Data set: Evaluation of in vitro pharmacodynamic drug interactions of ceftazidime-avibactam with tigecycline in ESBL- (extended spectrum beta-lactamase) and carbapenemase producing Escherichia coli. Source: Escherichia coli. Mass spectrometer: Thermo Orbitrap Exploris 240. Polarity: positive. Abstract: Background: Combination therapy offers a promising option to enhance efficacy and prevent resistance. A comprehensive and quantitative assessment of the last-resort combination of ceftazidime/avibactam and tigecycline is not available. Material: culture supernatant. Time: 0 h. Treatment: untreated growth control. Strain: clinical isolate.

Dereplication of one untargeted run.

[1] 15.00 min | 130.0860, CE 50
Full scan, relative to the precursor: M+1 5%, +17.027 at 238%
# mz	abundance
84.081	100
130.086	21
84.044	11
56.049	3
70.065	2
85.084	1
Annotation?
The ion is C6H12NO2+. Class: Carboxylic acids and derivatives. May be an in-source fragment.
Peak assignments: 84.044 C4H6NO+ loss of C2H6O; 84.081 C5H10N+ loss of CH2O2; 130.086 C6H12NO2+ precursor

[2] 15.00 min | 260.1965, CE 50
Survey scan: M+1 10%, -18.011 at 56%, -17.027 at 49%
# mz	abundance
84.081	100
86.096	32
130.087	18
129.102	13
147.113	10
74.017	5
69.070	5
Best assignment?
Putatively H-Lys-Leu-OH (C12H25N3O3, [M+H]+): CC(C)CC(NC(=O)C(N)CCCCN)C(=O)O The spectrum does not separate it from isoleucyl-lysine (CCC(C)C(N)C(=O)NC(CCCCN)C(=O)O).
Peak assignments: 84.081 C5H10N+; 86.096 C5H12N+; 129.102 C6H13N2O+; 130.087 C6H12NO2+; 147.113 C6H15N2O2+

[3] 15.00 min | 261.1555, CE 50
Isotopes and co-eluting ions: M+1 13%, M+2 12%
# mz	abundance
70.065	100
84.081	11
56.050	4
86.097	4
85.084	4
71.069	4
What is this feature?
Ion C10H21N4O4+, likely [M+H]+ of C10H20N4O4; structure open.
Peak assignments: 56.050 C3H6N+; 70.065 C4H8N+; 84.081 C5H10N+; 86.097 C5H12N+

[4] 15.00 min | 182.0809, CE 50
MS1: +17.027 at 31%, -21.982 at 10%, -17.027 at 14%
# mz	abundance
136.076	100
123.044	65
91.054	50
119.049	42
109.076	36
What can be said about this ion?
Tyrosine, NC(Cc1ccc(O)cc1)C(=O)O; C9H11NO3, [M+H]+. No standard was run.
Peak assignments: 91.054 C7H7+ benzyl/tropylium; 119.049 C8H7O+ loss of CH5NO2; 123.044 C7H7O2+ loss of C2H5NO; 136.076 C8H10NO+ tyrosine immonium
Structure candidates for C9H11NO3 [M+H]+, most likely first: Tyrosine, NC(Cc1ccc(O)cc1)C(=O)O 0.93; other 0.07

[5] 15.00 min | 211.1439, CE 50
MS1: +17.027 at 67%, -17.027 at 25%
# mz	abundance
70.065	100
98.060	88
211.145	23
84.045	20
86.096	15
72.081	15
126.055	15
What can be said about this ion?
The ion is C11H19N2O2+. Class: Carboxylic acids and derivatives.
Peak assignments: 70.065 C4H8N+; 72.081 C4H10N+; 84.045 C4H6NO+; 86.096 C5H12N+; 98.060 C5H8NO+; 126.055 C6H8NO2+ loss of C5H11N; 211.145 C11H19N2O2+ precursor
